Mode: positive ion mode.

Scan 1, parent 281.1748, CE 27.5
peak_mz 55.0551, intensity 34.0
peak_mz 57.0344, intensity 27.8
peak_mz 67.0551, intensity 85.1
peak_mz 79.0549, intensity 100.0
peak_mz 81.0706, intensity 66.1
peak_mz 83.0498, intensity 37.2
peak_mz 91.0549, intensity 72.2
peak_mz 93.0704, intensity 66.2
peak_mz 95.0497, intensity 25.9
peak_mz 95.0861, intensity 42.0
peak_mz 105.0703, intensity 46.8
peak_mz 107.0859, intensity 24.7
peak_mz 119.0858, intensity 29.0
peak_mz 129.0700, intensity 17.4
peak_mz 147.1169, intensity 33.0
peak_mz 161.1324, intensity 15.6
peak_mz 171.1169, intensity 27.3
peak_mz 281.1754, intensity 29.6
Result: Composition C16H25O4+; not identified further.
Annotated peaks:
  55.0551 = C4H7+
  57.0344 = C3H5O+
  67.0551 = C5H7+
  79.0549 = C6H7+
  81.0706 = C6H9+
  83.0498 = C5H7O+
  91.0549 = C7H7+
  93.0704 = C7H9+
  95.0497 = C6H7O+
  95.0861 = C7H11+
  105.0703 = C8H9+
  107.0859 = C8H11+
  119.0858 = C9H11+
  129.0700 = C10H9+
  147.1169 = C11H15+
  161.1324 = C12H17+
  171.1169 = C13H15+
  281.1754 = precursor

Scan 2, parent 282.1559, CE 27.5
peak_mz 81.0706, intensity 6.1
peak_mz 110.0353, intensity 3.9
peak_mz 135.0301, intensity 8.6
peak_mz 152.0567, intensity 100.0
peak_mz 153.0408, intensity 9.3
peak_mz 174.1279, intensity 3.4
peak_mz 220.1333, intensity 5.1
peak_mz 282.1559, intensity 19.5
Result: C12H20N5O3+; most likely C12H19N5O3 as [M+H]+. No structure assigned. Class: Imidazopyrimidines.
Annotated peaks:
  81.0706 = C6H9+
  135.0301 = C5H3N4O+
  152.0567 = C5H6N5O+
  153.0408 = C5H5N4O2+
  282.1559 = precursor

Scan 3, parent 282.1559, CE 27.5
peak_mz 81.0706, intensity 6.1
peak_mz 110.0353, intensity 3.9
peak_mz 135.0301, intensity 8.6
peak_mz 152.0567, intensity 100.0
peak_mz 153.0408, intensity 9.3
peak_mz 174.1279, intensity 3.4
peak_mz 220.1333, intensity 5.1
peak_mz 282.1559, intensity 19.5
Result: C12H20N5O3+; most likely C12H19N5O3 as [M+H]+. No structure assigned. Class: Imidazopyrimidines.
Annotated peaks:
  81.0706 = C6H9+
  135.0301 = C5H3N4O+
  152.0567 = C5H6N5O+
  153.0408 = C5H5N4O2+
  282.1559 = precursor

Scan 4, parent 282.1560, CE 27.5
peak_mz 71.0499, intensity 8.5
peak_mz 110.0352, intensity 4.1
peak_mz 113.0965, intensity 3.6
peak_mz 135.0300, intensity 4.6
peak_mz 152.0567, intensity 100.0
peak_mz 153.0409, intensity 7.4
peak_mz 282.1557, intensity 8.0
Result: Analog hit: Omaciclovir | Nc1nc(=O)c2ncn(CC(CO)CCO)c2[nH]1 | [M+H]+ | delta +28.0313 | +C2H4. 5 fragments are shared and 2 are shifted. Ion C12H20N5O3+, neutral C12H19N5O3. The link is tentative. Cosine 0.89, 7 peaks.
Annotated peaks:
  71.0499 = C4H7O+
  110.0352 = C4H4N3O+
  113.0965 = C7H13O+
  135.0300 = C5H3N4O+
  152.0567 = C5H6N5O+
  153.0409 = C5H5N4O2+
  282.1557 = precursor

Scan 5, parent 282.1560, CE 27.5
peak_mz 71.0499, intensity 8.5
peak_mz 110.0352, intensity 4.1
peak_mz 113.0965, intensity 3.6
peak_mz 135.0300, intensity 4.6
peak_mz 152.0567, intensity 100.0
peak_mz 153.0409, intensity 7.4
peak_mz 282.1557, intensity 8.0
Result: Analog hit: Omaciclovir | Nc1nc(=O)c2ncn(CC(CO)CCO)c2[nH]1 | [M+H]+ | delta +28.0313 | +C2H4. 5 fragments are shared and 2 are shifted. Ion C12H20N5O3+, neutral C12H19N5O3. The formula is firmer than the structure. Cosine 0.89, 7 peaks.
Annotated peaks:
  71.0499 = C4H7O+
  110.0352 = C4H4N3O+
  113.0965 = C7H13O+
  135.0300 = C5H3N4O+
  152.0567 = C5H6N5O+
  153.0409 = C5H5N4O2+
  282.1557 = precursor

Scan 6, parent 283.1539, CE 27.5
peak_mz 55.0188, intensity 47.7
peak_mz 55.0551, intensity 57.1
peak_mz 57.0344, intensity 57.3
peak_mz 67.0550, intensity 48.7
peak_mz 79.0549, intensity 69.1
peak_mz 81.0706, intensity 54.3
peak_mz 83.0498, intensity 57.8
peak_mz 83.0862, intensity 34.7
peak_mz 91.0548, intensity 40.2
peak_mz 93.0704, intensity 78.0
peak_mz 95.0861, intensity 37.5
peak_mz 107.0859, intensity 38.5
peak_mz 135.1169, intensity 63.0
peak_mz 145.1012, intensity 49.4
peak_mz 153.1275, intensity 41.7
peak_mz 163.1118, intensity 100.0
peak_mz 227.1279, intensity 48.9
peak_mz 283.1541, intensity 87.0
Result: C15H23O5+; most likely C15H22O5 as [M+H]+. No structure assigned.
Annotated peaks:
  55.0188 = C3H3O+
  55.0551 = C4H7+
  57.0344 = C3H5O+
  67.0550 = C5H7+
  79.0549 = C6H7+
  81.0706 = C6H9+
  83.0498 = C5H7O+
  83.0862 = C6H11+
  91.0548 = C7H7+
  93.0704 = C7H9+
  95.0861 = C7H11+
  107.0859 = C8H11+
  135.1169 = C10H15+
  145.1012 = C11H13+
  153.1275 = C10H17O+
  163.1118 = C11H15O+
  227.1279 = C12H19O4+ (loss of C3H4O)
  283.1541 = precursor

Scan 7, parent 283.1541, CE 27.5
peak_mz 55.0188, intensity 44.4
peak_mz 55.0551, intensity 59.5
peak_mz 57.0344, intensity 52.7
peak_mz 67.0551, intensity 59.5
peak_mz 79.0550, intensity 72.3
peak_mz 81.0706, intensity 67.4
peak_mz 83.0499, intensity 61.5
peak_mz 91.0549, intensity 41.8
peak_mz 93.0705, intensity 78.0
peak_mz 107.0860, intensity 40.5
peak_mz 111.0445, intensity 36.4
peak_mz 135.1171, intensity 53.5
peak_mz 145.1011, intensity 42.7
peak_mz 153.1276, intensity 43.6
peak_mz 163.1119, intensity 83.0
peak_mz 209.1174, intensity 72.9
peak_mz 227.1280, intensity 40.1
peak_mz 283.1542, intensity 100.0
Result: C15H23O5+; most likely C15H22O5 as [M+H]+. No structure assigned.
Annotated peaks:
  55.0188 = C3H3O+
  55.0551 = C4H7+
  57.0344 = C3H5O+
  67.0551 = C5H7+
  79.0550 = C6H7+
  81.0706 = C6H9+
  83.0499 = C5H7O+
  91.0549 = C7H7+
  93.0705 = C7H9+
  107.0860 = C8H11+
  111.0445 = C6H7O2+
  135.1171 = C10H15+
  145.1011 = C11H13+
  153.1276 = C10H17O+
  163.1119 = C11H15O+
  209.1174 = C12H17O3+ (loss of C3H6O2)
  227.1280 = C12H19O4+ (loss of C3H4O)
  283.1542 = precursor

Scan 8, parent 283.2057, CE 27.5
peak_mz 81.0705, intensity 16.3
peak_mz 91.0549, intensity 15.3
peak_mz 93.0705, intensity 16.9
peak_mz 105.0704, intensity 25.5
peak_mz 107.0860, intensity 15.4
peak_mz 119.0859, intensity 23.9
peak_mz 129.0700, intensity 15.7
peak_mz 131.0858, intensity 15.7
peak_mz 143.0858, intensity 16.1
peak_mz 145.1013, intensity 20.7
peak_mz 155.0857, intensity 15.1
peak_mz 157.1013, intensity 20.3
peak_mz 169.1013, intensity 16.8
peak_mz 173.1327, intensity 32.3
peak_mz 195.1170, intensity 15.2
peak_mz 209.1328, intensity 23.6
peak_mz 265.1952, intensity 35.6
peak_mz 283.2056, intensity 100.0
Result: Composition C20H27O+; not identified further.
Annotated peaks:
  81.0705 = C6H9+
  91.0549 = C7H7+
  93.0705 = C7H9+
  105.0704 = C8H9+
  107.0860 = C8H11+
  119.0859 = C9H11+
  129.0700 = C10H9+
  131.0858 = C10H11+
  143.0858 = C11H11+
  145.1013 = C11H13+
  155.0857 = C12H11+
  157.1013 = C12H13+
  169.1013 = C13H13+
  173.1327 = C13H17+
  195.1170 = C15H15+ (loss of C5H12O)
  209.1328 = C16H17+ (loss of C4H10O)
  265.1952 = C20H25+ (loss of H2O)
  283.2056 = precursor

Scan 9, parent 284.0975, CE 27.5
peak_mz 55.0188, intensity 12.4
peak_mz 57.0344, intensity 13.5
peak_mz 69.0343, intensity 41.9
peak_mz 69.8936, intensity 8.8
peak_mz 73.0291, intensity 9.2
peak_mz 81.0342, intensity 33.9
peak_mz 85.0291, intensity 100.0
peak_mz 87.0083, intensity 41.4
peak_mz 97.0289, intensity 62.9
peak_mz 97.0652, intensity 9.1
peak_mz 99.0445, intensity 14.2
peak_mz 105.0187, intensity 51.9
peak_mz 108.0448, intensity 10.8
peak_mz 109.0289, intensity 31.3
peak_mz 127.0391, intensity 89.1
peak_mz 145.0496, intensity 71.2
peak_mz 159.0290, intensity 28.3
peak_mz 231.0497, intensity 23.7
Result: C9H18NO9+; most likely C9H14O9 as [M+NH4]+. No structure assigned.
Chance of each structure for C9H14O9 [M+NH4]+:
  O=C(O)CC(=O)OCC1OC(O)C(O)C(O)C1O 38%
  something else 62%
Annotated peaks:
  55.0188 = C3H3O+
  57.0344 = C3H5O+
  69.0343 = C4H5O+
  73.0291 = C3H5O2+
  81.0342 = C5H5O+
  85.0291 = C4H5O2+
  87.0083 = C3H3O3+
  97.0289 = C5H5O2+
  97.0652 = C6H9O+
  99.0445 = C5H7O2+
  105.0187 = C3H5O4+
  109.0289 = C6H5O2+
  127.0391 = C6H7O3+
  145.0496 = C6H9O4+
  159.0290 = C6H7O5+
  231.0497 = C9H11O7+ (loss of 2 H2O + NH3)

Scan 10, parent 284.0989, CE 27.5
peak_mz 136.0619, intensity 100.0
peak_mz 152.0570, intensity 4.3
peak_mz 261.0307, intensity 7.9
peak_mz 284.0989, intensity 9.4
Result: C10H14N5O5+; most likely C10H13N5O5 as [M+H]+. No structure assigned. Class: Purine nucleosides.
Chance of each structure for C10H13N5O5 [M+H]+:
  2-(6-aminopurin-9-yl)-5-(hydroxymethyl)oxolane-2,3,4-triol, Nc1ncnc2c1ncn2C1(O)OC(CO)C(O)C1O 13%
  2-(6-aminopurin-9-yl)-5-(hydroxymethyl)oxolane-3,3,4-triol, Nc1ncnc2c1ncn2C1OC(CO)C(O)C1(O)O 4%
  something else 83%
Annotated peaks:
  136.0619 = C5H6N5+
  152.0570 = C5H6N5O+
  284.0989 = precursor

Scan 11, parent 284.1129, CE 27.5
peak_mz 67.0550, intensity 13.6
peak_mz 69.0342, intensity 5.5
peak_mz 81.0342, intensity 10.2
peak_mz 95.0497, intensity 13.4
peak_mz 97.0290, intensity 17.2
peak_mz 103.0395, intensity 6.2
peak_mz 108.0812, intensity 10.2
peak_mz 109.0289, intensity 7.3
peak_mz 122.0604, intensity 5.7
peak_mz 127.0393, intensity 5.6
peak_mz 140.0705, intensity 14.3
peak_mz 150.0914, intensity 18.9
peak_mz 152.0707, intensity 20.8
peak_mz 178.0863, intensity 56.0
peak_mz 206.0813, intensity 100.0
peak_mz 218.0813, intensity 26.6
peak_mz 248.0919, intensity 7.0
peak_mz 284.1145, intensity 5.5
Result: Composition C13H18NO6+; not identified further.
Annotated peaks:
  67.0550 = C5H7+
  69.0342 = C4H5O+
  81.0342 = C5H5O+
  95.0497 = C6H7O+
  97.0290 = C5H5O2+
  103.0395 = C4H7O3+
  108.0812 = C7H10N+
  109.0289 = C6H5O2+
  122.0604 = C7H8NO+
  127.0393 = C6H7O3+
  140.0705 = C7H10NO2+
  150.0914 = C9H12NO+
  152.0707 = C8H10NO2+
  178.0863 = C10H12NO2+
  206.0813 = C11H12NO3+ (loss of C2H6O3)
  218.0813 = C12H12NO3+ (loss of CH6O3)
  248.0919 = C13H14NO4+ (loss of 2 H2O)
  284.1145 = precursor

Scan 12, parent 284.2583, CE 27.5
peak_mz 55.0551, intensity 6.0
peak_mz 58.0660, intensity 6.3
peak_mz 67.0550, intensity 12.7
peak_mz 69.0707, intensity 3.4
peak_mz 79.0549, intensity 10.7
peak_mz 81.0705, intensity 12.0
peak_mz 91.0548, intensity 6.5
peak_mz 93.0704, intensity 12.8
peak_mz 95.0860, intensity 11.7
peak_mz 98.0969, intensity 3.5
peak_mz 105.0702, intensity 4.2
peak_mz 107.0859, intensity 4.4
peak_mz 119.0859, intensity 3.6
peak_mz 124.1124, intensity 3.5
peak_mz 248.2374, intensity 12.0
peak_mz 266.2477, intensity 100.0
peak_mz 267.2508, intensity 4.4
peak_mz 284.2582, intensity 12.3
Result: C17H34NO2+; most likely C17H33NO2 as [M+H]+. No structure assigned.
Annotated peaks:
  55.0551 = C4H7+
  58.0660 = C3H8N+
  67.0550 = C5H7+
  79.0549 = C6H7+
  81.0705 = C6H9+
  91.0548 = C7H7+
  93.0704 = C7H9+
  95.0860 = C7H11+
  105.0702 = C8H9+
  107.0859 = C8H11+
  248.2374 = C17H30N+ (loss of 2 H2O)
  266.2477 = C17H32NO+ (loss of H2O)
  284.2582 = precursor

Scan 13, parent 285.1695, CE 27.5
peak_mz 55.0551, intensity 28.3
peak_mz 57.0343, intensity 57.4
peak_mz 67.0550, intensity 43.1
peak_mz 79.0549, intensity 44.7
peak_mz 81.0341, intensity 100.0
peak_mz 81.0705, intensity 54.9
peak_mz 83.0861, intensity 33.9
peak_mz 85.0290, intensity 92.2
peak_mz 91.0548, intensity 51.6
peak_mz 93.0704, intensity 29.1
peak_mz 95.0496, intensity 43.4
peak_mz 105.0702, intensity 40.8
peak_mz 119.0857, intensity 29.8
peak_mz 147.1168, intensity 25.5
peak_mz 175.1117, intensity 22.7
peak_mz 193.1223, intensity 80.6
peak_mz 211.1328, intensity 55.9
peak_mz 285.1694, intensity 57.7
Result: C15H25O5+; most likely C15H24O5 as [M+H]+. No structure assigned. Class: Fatty Acyls.
Chance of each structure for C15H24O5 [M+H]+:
  O=C(CCCCCCCc1ccco1)OCC(O)CO (in silico) 11%
  CCC=CCC1C(=O)CCC1CC(=O)OCC(O)CO 10%
  something else 79%
Annotated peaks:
  55.0551 = C4H7+
  57.0343 = C3H5O+
  67.0550 = C5H7+
  79.0549 = C6H7+
  81.0341 = C5H5O+
  81.0705 = C6H9+
  83.0861 = C6H11+
  85.0290 = C4H5O2+
  91.0548 = C7H7+
  93.0704 = C7H9+
  95.0496 = C6H7O+
  105.0702 = C8H9+
  119.0857 = C9H11+
  147.1168 = C11H15+
  175.1117 = C12H15O+
  193.1223 = C12H17O2+ (loss of C3H8O3)
  211.1328 = C12H19O3+ (loss of C3H6O2)
  285.1694 = precursor

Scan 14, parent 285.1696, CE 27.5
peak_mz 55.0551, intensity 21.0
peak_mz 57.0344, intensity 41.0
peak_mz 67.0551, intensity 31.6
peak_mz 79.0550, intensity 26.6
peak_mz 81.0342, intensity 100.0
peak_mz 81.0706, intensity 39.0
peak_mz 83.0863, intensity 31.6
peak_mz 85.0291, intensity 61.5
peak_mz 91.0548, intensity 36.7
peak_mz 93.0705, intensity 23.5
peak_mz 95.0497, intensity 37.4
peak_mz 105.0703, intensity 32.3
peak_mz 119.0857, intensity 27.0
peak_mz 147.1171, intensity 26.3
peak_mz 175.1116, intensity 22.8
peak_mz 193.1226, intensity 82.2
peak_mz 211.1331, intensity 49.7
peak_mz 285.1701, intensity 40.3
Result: C15H25O5+; most likely C15H24O5 as [M+H]+. No structure assigned. Class: Fatty Acyls.
Chance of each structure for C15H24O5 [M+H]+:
  O=C(CCCCCCCc1ccco1)OCC(O)CO (in silico) 11%
  CCC=CCC1C(=O)CCC1CC(=O)OCC(O)CO 10%
  something else 79%
Annotated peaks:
  55.0551 = C4H7+
  57.0344 = C3H5O+
  67.0551 = C5H7+
  79.0550 = C6H7+
  81.0342 = C5H5O+
  81.0706 = C6H9+
  83.0863 = C6H11+
  85.0291 = C4H5O2+
  91.0548 = C7H7+
  93.0705 = C7H9+
  95.0497 = C6H7O+
  105.0703 = C8H9+
  119.0857 = C9H11+
  147.1171 = C11H15+
  175.1116 = C12H15O+
  193.1226 = C12H17O2+ (loss of C3H8O3)
  211.1331 = C12H19O3+ (loss of C3H6O2)
  285.1701 = precursor

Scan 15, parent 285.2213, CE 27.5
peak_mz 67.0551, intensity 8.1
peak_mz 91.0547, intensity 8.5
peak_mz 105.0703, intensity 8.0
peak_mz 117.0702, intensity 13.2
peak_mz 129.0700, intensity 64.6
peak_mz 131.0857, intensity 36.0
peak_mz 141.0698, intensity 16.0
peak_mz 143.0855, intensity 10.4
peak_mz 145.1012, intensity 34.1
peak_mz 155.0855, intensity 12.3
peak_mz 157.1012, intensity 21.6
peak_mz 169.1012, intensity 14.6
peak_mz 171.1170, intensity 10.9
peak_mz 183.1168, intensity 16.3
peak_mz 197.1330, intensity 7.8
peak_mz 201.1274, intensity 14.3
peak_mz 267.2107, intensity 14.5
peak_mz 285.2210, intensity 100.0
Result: Composition C20H29O+; not identified further.
Annotated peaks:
  67.0551 = C5H7+
  91.0547 = C7H7+
  105.0703 = C8H9+
  117.0702 = C9H9+
  129.0700 = C10H9+
  131.0857 = C10H11+
  141.0698 = C11H9+
  143.0855 = C11H11+
  145.1012 = C11H13+
  155.0855 = C12H11+
  157.1012 = C12H13+
  169.1012 = C13H13+
  171.1170 = C13H15+
  183.1168 = C14H15+
  197.1330 = C15H17+ (loss of C5H12O)
  201.1274 = C14H17O+ (loss of C6H12)
  267.2107 = C20H27+ (loss of H2O)
  285.2210 = precursor

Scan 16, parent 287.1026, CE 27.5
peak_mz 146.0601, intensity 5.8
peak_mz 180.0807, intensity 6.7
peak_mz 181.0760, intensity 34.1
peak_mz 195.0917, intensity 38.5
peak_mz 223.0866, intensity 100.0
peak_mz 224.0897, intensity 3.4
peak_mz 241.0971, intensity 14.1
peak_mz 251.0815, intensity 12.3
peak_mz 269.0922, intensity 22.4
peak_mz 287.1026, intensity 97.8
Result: C15H15N2O4+; most likely C15H14N2O4 as [M+H]+. No structure assigned.
Annotated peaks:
  146.0601 = C9H8NO+
  180.0807 = C13H10N+
  181.0760 = C12H9N2+
  195.0917 = C13H11N2+ (loss of C2H4O4)
  223.0866 = C14H11N2O+ (loss of CH2O2 + H2O)
  241.0971 = C14H13N2O2+ (loss of CH2O2)
  251.0815 = C15H11N2O2+ (loss of 2 H2O)
  269.0922 = C15H13N2O3+ (loss of H2O)
  287.1026 = precursor

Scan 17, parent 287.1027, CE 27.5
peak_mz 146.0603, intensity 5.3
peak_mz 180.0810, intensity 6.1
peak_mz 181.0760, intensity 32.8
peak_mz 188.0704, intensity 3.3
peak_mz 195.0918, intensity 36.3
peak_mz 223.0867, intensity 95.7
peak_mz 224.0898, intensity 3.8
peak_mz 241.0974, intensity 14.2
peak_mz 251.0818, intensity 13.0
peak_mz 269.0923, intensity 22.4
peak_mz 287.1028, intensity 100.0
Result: C15H15N2O4+; most likely C15H14N2O4 as [M+H]+. No structure assigned.
Annotated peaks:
  146.0603 = C9H8NO+
  180.0810 = C13H10N+
  181.0760 = C12H9N2+
  195.0918 = C13H11N2+ (loss of C2H4O4)
  223.0867 = C14H11N2O+ (loss of CH2O2 + H2O)
  241.0974 = C14H13N2O2+ (loss of CH2O2)
  251.0818 = C15H11N2O2+ (loss of 2 H2O)
  269.0923 = C15H13N2O3+ (loss of H2O)
  287.1028 = precursor

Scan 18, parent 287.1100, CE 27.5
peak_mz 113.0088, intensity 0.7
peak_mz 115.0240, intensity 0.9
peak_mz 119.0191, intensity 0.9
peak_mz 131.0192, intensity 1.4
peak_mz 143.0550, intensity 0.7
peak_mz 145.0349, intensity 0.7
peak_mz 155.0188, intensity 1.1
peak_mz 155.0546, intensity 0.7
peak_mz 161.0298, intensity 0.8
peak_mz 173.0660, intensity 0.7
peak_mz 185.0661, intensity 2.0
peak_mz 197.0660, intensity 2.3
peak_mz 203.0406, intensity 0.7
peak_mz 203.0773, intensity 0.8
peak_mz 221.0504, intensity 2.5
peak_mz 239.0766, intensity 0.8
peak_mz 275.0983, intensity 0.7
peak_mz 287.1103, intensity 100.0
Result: No annotation.

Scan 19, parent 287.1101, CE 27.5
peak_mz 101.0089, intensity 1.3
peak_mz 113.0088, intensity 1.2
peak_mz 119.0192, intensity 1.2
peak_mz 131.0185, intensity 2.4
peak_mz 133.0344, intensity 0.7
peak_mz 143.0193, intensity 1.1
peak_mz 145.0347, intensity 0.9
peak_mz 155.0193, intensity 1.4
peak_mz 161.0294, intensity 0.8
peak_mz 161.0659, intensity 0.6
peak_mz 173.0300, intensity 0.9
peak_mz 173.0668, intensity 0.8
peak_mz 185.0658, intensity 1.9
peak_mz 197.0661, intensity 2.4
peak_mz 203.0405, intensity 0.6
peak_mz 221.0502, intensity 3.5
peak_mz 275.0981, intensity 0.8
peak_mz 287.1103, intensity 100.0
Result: No annotation.

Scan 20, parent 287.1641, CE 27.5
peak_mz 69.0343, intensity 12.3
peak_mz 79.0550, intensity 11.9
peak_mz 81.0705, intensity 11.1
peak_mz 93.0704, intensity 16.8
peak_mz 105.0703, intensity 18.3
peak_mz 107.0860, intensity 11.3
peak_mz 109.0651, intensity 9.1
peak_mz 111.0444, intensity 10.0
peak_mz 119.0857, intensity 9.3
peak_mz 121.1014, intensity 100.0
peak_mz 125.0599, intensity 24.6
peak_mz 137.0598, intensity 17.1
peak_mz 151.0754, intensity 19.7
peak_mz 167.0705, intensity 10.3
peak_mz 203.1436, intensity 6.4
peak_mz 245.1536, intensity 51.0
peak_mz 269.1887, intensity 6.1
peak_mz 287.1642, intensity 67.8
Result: Composition C18H23O3+; not identified further.
Annotated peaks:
  69.0343 = C4H5O+
  79.0550 = C6H7+
  81.0705 = C6H9+
  93.0704 = C7H9+
  105.0703 = C8H9+
  107.0860 = C8H11+
  109.0651 = C7H9O+
  111.0444 = C6H7O2+
  119.0857 = C9H11+
  121.1014 = C9H13+
  125.0599 = C7H9O2+
  137.0598 = C8H9O2+
  151.0754 = C9H11O2+
  167.0705 = C9H11O3+
  203.1436 = C14H19O+ (loss of C4H4O2)
  245.1536 = C16H21O2+ (loss of C2H2O)
  287.1642 = precursor

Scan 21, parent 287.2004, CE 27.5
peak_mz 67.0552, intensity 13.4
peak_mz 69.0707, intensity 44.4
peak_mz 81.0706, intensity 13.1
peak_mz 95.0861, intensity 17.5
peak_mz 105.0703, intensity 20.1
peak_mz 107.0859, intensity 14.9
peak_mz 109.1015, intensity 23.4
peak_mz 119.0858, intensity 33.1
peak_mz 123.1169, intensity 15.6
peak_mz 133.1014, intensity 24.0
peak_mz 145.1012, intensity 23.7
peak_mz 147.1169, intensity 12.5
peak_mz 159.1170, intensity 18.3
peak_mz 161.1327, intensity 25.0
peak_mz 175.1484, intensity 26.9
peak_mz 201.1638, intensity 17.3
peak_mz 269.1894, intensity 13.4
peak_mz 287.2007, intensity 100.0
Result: Composition C19H27O2+; not identified further.
Annotated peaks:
  67.0552 = C5H7+
  69.0707 = C5H9+
  81.0706 = C6H9+
  95.0861 = C7H11+
  105.0703 = C8H9+
  107.0859 = C8H11+
  109.1015 = C8H13+
  119.0858 = C9H11+
  123.1169 = C9H15+
  133.1014 = C10H13+
  145.1012 = C11H13+
  147.1169 = C11H15+
  159.1170 = C12H15+
  161.1327 = C12H17+
  175.1484 = C13H19+
  201.1638 = C15H21+ (loss of C4H6O2)
  287.2007 = precursor

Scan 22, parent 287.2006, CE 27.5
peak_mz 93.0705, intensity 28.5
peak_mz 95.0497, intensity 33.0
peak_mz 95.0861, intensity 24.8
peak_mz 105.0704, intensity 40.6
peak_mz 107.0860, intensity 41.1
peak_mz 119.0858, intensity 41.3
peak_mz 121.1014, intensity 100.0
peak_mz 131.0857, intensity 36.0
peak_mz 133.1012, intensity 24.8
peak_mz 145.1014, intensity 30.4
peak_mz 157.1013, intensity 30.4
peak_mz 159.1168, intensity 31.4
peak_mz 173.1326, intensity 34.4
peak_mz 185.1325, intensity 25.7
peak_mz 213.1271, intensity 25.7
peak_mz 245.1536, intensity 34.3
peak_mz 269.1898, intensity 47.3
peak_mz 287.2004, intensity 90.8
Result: Composition C19H27O2+; not identified further.
Annotated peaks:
  93.0705 = C7H9+
  95.0497 = C6H7O+
  95.0861 = C7H11+
  105.0704 = C8H9+
  107.0860 = C8H11+
  119.0858 = C9H11+
  121.1014 = C9H13+
  131.0857 = C10H11+
  133.1012 = C10H13+
  145.1014 = C11H13+
  157.1013 = C12H13+
  159.1168 = C12H15+
  173.1326 = C13H17+
  185.1325 = C14H17+
  213.1271 = C15H17O+ (loss of C4H10O)
  245.1536 = C16H21O2+ (loss of C3H6)
  269.1898 = C19H25O+ (loss of H2O)
  287.2004 = precursor

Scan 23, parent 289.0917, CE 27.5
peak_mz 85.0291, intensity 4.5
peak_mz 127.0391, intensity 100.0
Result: Composition C12H17O8+; not identified further.
Annotated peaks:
  85.0291 = C4H5O2+
  127.0391 = C6H7O3+

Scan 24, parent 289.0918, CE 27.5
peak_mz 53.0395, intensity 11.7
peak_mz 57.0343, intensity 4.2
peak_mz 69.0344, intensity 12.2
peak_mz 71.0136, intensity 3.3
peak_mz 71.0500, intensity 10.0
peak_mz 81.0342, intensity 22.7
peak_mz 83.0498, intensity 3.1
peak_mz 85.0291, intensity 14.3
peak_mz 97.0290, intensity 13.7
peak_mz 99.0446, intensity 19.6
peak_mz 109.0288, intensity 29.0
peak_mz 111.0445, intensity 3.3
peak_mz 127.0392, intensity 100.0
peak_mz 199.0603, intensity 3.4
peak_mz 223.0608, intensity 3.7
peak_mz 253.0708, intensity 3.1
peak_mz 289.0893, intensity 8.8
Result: Composition C12H17O8+; not identified further.
Annotated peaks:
  53.0395 = C4H5+
  57.0343 = C3H5O+
  69.0344 = C4H5O+
  71.0500 = C4H7O+
  81.0342 = C5H5O+
  85.0291 = C4H5O2+
  97.0290 = C5H5O2+
  99.0446 = C5H7O2+
  109.0288 = C6H5O2+
  127.0392 = C6H7O3+
  289.0893 = precursor

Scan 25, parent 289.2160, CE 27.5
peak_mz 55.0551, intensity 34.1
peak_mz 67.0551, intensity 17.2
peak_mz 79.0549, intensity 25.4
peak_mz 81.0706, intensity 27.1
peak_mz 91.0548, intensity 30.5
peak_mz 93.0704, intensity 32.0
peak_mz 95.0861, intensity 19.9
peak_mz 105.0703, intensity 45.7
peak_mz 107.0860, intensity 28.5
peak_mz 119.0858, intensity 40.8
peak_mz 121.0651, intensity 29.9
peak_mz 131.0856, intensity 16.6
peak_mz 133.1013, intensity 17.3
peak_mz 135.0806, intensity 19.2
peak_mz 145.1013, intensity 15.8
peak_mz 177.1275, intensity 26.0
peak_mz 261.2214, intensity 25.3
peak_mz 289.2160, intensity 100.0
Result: Composition C19H29O2+; not identified further.
Annotated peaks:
  55.0551 = C4H7+
  67.0551 = C5H7+
  79.0549 = C6H7+
  81.0706 = C6H9+
  91.0548 = C7H7+
  93.0704 = C7H9+
  95.0861 = C7H11+
  105.0703 = C8H9+
  107.0860 = C8H11+
  119.0858 = C9H11+
  121.0651 = C8H9O+
  131.0856 = C10H11+
  133.1013 = C10H13+
  135.0806 = C9H11O+
  145.1013 = C11H13+
  177.1275 = C12H17O+
  261.2214 = C18H29O+ (loss of CO)
  289.2160 = precursor

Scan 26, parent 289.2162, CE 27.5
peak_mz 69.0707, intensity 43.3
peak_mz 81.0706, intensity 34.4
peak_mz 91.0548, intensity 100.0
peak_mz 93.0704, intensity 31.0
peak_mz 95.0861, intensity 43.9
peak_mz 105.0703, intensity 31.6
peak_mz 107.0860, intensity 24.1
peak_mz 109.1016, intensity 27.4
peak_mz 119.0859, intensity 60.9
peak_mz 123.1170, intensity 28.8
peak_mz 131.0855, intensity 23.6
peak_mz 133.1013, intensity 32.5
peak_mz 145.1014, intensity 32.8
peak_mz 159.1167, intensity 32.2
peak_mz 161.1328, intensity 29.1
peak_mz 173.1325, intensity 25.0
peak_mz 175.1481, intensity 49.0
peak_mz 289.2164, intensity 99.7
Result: Composition C19H29O2+; not identified further.
Chance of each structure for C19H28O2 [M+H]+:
  CC(C=CC1=C(C)CCCC1(C)C)=CC=CC(C)C(=O)O 9%
  CC(C=O)=CC=CC1C(C)C=CC2CC(C)C(O)C(C)C21 3%
  something else 88%
Annotated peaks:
  69.0707 = C5H9+
  81.0706 = C6H9+
  91.0548 = C7H7+
  93.0704 = C7H9+
  95.0861 = C7H11+
  105.0703 = C8H9+
  107.0860 = C8H11+
  109.1016 = C8H13+
  119.0859 = C9H11+
  123.1170 = C9H15+
  131.0855 = C10H11+
  133.1013 = C10H13+
  145.1014 = C11H13+
  159.1167 = C12H15+
  161.1328 = C12H17+
  173.1325 = C13H17+
  175.1481 = C13H19+
  289.2164 = precursor

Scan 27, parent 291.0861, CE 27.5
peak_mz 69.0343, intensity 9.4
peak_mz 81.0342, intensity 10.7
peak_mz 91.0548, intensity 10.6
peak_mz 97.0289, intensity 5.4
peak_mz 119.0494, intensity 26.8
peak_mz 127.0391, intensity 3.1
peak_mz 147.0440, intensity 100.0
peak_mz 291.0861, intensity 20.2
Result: Composition C15H15O6+; not identified further. Class: Cinnamic acids and derivatives.
Annotated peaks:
  69.0343 = C4H5O+
  81.0342 = C5H5O+
  91.0548 = C7H7+
  97.0289 = C5H5O2+
  119.0494 = C8H7O+
  147.0440 = C9H7O2+
  291.0861 = precursor

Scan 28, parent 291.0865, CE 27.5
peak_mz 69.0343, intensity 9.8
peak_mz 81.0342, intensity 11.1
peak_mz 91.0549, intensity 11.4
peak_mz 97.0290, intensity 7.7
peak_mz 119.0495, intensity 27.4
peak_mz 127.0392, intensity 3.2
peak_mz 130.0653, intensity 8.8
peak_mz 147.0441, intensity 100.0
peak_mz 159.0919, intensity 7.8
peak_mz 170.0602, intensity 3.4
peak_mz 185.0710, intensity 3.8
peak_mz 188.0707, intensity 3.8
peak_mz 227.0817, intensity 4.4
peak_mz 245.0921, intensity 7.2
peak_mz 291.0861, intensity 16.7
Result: Composition C15H15O6+; not identified further. Class: Cinnamic acids and derivatives.
Annotated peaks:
  69.0343 = C4H5O+
  81.0342 = C5H5O+
  91.0549 = C7H7+
  97.0290 = C5H5O2+
  119.0495 = C8H7O+
  147.0441 = C9H7O2+
  291.0861 = precursor

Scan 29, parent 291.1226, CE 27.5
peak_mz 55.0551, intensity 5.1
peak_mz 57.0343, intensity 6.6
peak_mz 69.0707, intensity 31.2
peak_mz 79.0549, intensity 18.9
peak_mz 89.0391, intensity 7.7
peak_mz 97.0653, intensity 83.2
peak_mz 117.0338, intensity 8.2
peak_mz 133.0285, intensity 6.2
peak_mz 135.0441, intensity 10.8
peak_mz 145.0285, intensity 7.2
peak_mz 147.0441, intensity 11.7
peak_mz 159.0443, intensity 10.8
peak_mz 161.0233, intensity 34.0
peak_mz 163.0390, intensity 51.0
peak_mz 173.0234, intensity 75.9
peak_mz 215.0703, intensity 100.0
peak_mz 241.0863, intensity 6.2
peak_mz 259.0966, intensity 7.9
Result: Composition C16H19O5+; not identified further.
Annotated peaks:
  55.0551 = C4H7+
  57.0343 = C3H5O+
  69.0707 = C5H9+
  79.0549 = C6H7+
  89.0391 = C7H5+
  97.0653 = C6H9O+
  117.0338 = C8H5O+
  133.0285 = C8H5O2+
  135.0441 = C8H7O2+
  145.0285 = C9H5O2+
  147.0441 = C9H7O2+
  159.0443 = C10H7O2+
  161.0233 = C9H5O3+
  163.0390 = C9H7O3+
  215.0703 = C13H11O3+ (loss of C3H8O2)
  241.0863 = C15H13O3+ (loss of CH6O2)
  259.0966 = C15H15O4+ (loss of CH4O)

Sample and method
Study organism: Lygodium japonicum
Instrument: Q Exactive
Study: Reference metabolome of Lygodium japonicum, several tissues, redundant spectra removed
